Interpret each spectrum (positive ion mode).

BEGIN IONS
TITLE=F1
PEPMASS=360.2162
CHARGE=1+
121.101 10 C9H13+
134.060 3
152.070 10 C8H10NO2+
164.070 8 C9H10NO2+
180.101 26 C10H14NO2+
192.101 100 C11H14NO2+
360.216 37 C21H30NO4+ (precursor)
END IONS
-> Composition C21H30NO4+; not identified further. (p = 1.00). Eluted at 5.2 min.

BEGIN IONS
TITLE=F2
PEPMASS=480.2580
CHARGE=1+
113.059 100 C6H9O2+
127.075 7 C7H11O2+
192.102 4 C11H14NO2+
262.143 14 C15H20NO3+
434.216 10 C23H32NO7+ (loss of C2H6O)
452.227 58 C23H34NO8+ (loss of C2H4)
480.258 5 C25H38NO8+ (precursor)
END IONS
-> Ion formula probably C25H38NO8+. (p = 0.86). Eluted at 5.3 min.

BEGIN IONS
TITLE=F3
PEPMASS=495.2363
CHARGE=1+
87.044 7 C4H7O2+
107.049 5 C7H7O+
117.070 4
131.049 8 C9H7O+
133.064 4 C9H9O+
135.044 25 C8H7O2+
143.070 100 C7H11O3+
145.064 9 C10H9O+
145.101 3
147.080 4
171.080 9 C12H11O+
173.096 69 C12H13O+
259.132 4 C16H19O3+
495.235 4 C29H35O7+ (precursor)
END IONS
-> Composition C29H35O7+; not identified further. Class: Benzene and substituted derivatives. (p = 1.00). Eluted at 5.3 min.

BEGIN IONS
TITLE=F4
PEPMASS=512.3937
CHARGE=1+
81.070 9 C6H9+
84.081 4
102.091 21 C5H12NO+
113.059 3
123.117 29 C9H15+
255.231 46 C16H31O2+
312.289 100 C19H38NO2+
338.305 4 C21H40NO2+
512.394 54 C29H54NO6+ (precursor)
END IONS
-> Ion formula probably C29H54NO6+. (p = 0.77). Eluted at 5.4 min.

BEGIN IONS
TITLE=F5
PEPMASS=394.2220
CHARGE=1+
79.054 4
81.070 11 C6H9+
91.054 4 C7H7+
105.070 13 C8H9+
119.085 11 C9H11+
127.039 9 C6H7O3+
133.101 19 C10H13+
145.049 7 C6H9O4+
161.132 100 C12H17+
END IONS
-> Ion formula probably C21H32NO6+. (p = 0.87). Eluted at 5.4 min.

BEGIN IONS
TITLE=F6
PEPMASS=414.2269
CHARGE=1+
107.085 5 C8H11+
113.060 22 C6H9O2+
119.085 100 C9H11+
129.054 5 C6H9O3+
135.080 16 C9H11O+
147.080 9 C10H11O+
246.112 9 C14H16NO3+
263.127 3
END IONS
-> Composition C24H32NO5+; not identified further. (p = 0.94). Eluted at 5.4 min.

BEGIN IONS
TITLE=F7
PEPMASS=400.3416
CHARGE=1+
83.049 2
113.060 3
116.070 50 C5H10NO2+
130.086 24 C6H12NO2+
133.065 8 C9H9O+
155.081 3
233.117 2
238.097 9
277.983 2
326.305 66 C20H40NO2+ (loss of C3H6O2)
328.158 3
340.321 30 C21H42NO2+ (loss of C2H4O2)
372.027 13
400.342 100 C23H46NO4+ (precursor)
END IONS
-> Composition C23H46NO4+; not identified further. (p = 1.00). Eluted at 5.4 min.

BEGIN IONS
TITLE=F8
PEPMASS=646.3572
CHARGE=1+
89.060 16
113.060 100 C6H9O2+
133.086 20
135.080 6 C9H11O+
161.096 15 C11H13O+
249.148 6
291.158 17 C17H23O4+
335.185 5 C19H27O5+
END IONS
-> C35H48O10, [M+NH4]+: C=C(C)C(=O)OCCOCCOCCOc1ccc(C(C)(C)c2ccc(OCCOCCOCCOC(=O)C(=C)C)cc2)cc1 or an isomer (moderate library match). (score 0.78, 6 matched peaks). Eluted at 5.5 min.

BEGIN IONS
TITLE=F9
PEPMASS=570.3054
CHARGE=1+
87.044 4 C4H7O2+
113.060 5 C6H9O2+
127.075 4
135.080 4
143.070 100 C7H11O3+
173.096 33 C12H13O+
175.112 6 C12H15O+
191.106 17 C12H15O2+
209.117 3
211.096 3
213.127 9 C15H17O+
227.201 7 C14H27O2+
231.138 4 C15H19O2+
249.148 6 C15H21O3+
259.132 5 C16H19O3+
277.143 10 C16H21O4+
317.174 17 C19H25O4+
END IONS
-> Likely formula C32H40O8 ([M+NH4]+, ion C32H44NO8+). Class: Benzene and substituted derivatives. (p = 0.97). Eluted at 5.5 min.

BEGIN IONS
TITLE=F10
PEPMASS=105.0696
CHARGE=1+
79.054 18 C6H7+ (loss of C2H2)
95.049 4
103.054 14
105.070 100 C8H9+ (precursor)
END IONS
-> Composition C8H9+; not identified further. (p = 1.00). Eluted at 5.5 min.

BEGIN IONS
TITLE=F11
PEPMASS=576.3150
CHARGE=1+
87.044 55 C4H7O2+
113.059 100 C6H9O2+
135.080 11 C9H11O+
155.106 5
161.096 7 C11H13O+
205.122 3 C13H17O2+
265.143 18 C15H21O4+
291.158 29 C17H23O4+
309.169 10 C17H25O5+
335.185 7 C19H27O5+
END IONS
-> Level 3: related to the [M+NH4]+ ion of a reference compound, C=C(C)C(=O)OCCOCCOCCOc1ccc(C(C)(C)c2ccc(OCCOCCOCCOC(=O)C(=C)C)cc2)cc1, with -C4H6O (-70.0419 Da). Likely C31H42O9, observed as [M+NH4]+. Treat the relationship as a lead only. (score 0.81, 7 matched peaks). Eluted at 5.5 min.

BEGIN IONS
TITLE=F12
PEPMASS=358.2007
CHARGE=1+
93.070 3
95.086 3 C7H11+
97.065 9 C6H9O+
107.085 6 C8H11+
109.101 3 C8H13+
113.059 3 C6H9O2+
121.101 10 C9H13+
135.044 3
135.117 10 C10H15+
150.055 23 C8H8NO2+
178.086 78 C10H12NO2+
181.122 6 C11H17O2+
192.102 3 C11H14NO2+
244.097 9 C14H14NO3+
300.194 5 C19H26NO2+ (loss of C2H2O2)
312.158 10 C19H22NO3+ (loss of C2H6O)
328.190 3
358.201 100 C21H28NO4+ (precursor)
END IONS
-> Composition C21H28NO4+; not identified further. (p = 1.00). Eluted at 5.5 min.

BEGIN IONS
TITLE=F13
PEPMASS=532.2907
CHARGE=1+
87.044 50 C4H7O2+
113.060 100 C6H9O2+
135.080 8 C9H11O+
157.122 13 C9H17O2+
161.096 4
221.117 5 C13H17O3+
265.143 14 C15H21O4+
291.158 18 C17H23O4+
END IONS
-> Likely formula C29H38O8 ([M+NH4]+, ion C29H42NO8+). Class: Benzene and substituted derivatives. (p = 0.99). Eluted at 5.5 min.
Chance of each structure for C29H38O8 [M+NH4]+: C=C(C)C(=O)OCCOCCOc1ccc(C(C)(C)c2ccc(OCCOCCOC(C)=O)cc2)cc1 (in silico) (22%); something else (78%)

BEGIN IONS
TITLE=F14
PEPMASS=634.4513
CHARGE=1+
85.101 20 C6H13+
87.044 22 C4H7O2+
89.060 100 C4H9O2+
113.059 15
121.065 39 C8H9O+
133.086 79 C6H13O3+
135.080 64 C9H11O+
147.080 13 C10H11O+
161.096 44
165.091 24 C10H13O2+
169.122 14
177.112 19 C8H17O4+
205.122 22
223.133 57
247.205 25 C17H27O+
291.231 40 C19H31O2+
387.216 27
617.425 11 C33H61O10+ (loss of NH3)
END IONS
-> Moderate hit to Nonoxynol-9, CCCCCCCCCc1ccc(OCCOCCOCCOCCOCCOCCOCCOCCOCCO)cc1; C33H60O10 as [M+NH4]+. The formula is firmer than the structure. Compound class: Benzenoids > Phenol ethers. Eluted at 5.6 min.

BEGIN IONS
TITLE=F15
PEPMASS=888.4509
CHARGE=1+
107.049 4
113.060 11 C6H9O2+
135.080 42 C9H11O+
143.070 100 C7H11O3+
161.096 4
173.096 30 C12H13O+
191.107 6 C12H15O2+
209.117 43 C12H17O3+
259.133 4
277.143 21 C16H21O4+
333.170 4 C19H25O5+
635.318 5
END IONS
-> Likely formula C50H62O13 ([M+NH4]+, ion C50H66NO13+). Class: Benzene and substituted derivatives. (p = 0.90). Eluted at 5.6 min.
Chance of each structure for C50H62O13 [M+NH4]+: C=C(C)C(=O)OCC(O)COc1ccc(C(C)(C)c2ccc(OCC(O)COCC(O)COc3ccc(C(C)(C)c4ccc(OCC(O)COC(=O)C(=C)C)cc4)cc3)cc2)cc1 (in silico) (16%); CC=CC(=O)OCC(O)COc1ccc(C(C)(C)c2ccc(OCC(O)COCC(O)COc3ccc(C(C)(C)c4ccc(OCC(O)COC(=O)C=CC)cc4)cc3)cc2)cc1 (in silico) (5%); something else (79%)

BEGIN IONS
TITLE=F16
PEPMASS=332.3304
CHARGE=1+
91.054 39 C7H7+
180.102 1
192.102 4
240.268 26 C16H34N+ (loss of C7H8)
248.128 2
332.330 100 C23H42N+ (precursor)
END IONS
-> [M]+ of C23H42N: Benzyl-dimethyl-tetradecylammonium, CCCCCCCCCCCCCC[N+](C)(C)Cc1ccccc1, or an isomer much like it. Class: Benzene and substituted derivatives. (p = 0.97). Eluted at 5.6 min.
Chance of each structure for C23H42N [M]+: Benzyl-dimethyl-tetradecylammonium, CCCCCCCCCCCCCC[N+](C)(C)Cc1ccccc1 (97%); something else (3%)

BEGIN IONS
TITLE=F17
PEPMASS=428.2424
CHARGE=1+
149.096 3
164.070 7 C9H10NO2+
177.127 8 C12H17O+
192.101 91 C11H14NO2+
205.158 100 C14H21O+
249.148 6 C15H21O3+
384.252 13 C24H34NO3+ (loss of CO2)
428.242 15 C25H34NO5+ (precursor)
END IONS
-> Composition C25H34NO5+; not identified further. (p = 0.98). Eluted at 5.6 min.
Chance of each structure for C25H33NO5 [M+H]+: CC1=CCCC2(C)OC2C2OC(=O)C(CN(C)CC(=O)OCc3ccccc3)C2CC1 (10%); CC1CCCC2(C)CC3OC(=O)C(CN(C)CC4COc5ccccc5O4)C3C3OC132 (in silico) (4%); COc1ccc(C(=O)CN(C)CC2C(=O)OC3CC4(C)CCCC(C)C45OC5C32)cc1 (in silico) (3%); something else (83%)

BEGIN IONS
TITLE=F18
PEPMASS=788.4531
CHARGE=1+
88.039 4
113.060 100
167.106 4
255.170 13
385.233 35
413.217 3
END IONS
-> Not annotated. Eluted at 5.7 min.

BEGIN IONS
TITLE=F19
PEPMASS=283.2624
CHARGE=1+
81.070 89 C6H9+
83.086 99 C6H11+
85.101 62 C6H13+
93.070 43 C7H9+
95.085 97 C7H11+
97.065 45 C6H9O+
97.101 95 C7H13+
107.085 58 C8H11+
109.101 63 C8H13+
111.117 37 C8H15+
121.101 83 C9H13+
125.096 45 C8H13O+
135.117 100 C10H15+
139.111 44 C9H15O+
149.132 71 C11H17+
163.148 52
247.242 99 C18H31+ (loss of 2 H2O)
265.252 52 C18H33O+ (loss of H2O)
END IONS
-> Composition C18H35O2+; not identified further. (p = 1.00). Eluted at 5.7 min.

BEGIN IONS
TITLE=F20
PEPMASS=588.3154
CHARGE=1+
99.044 60 C5H7O2+
113.059 100 C6H9O2+
135.080 9 C9H11O+
161.096 6 C11H13O+
277.143 22 C16H21O4+
291.158 22 C17H23O4+
321.169 8 C18H25O5+
335.185 8 C19H27O5+
END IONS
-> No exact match. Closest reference: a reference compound, C=C(C)C(=O)OCCOCCOCCOc1ccc(C(C)(C)c2ccc(OCCOCCOCCOC(=O)C(=C)C)cc2)cc1 ([M+NH4]+ 646.3586), shifted by -58.0419 (-C3H6O). Formula C32H42O9, [M+NH4]+. The formula is firmer than the structure. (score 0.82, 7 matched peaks). Eluted at 5.7 min.

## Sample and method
Organism or sample type: Homo sapiens
Mass spectrometer: Q Exactive
Method: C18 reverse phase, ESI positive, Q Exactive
Material: tooth powder
Clinical group: no disease reported
Extract: methanol-water (1:1)
Study: phase2 1000 teeth
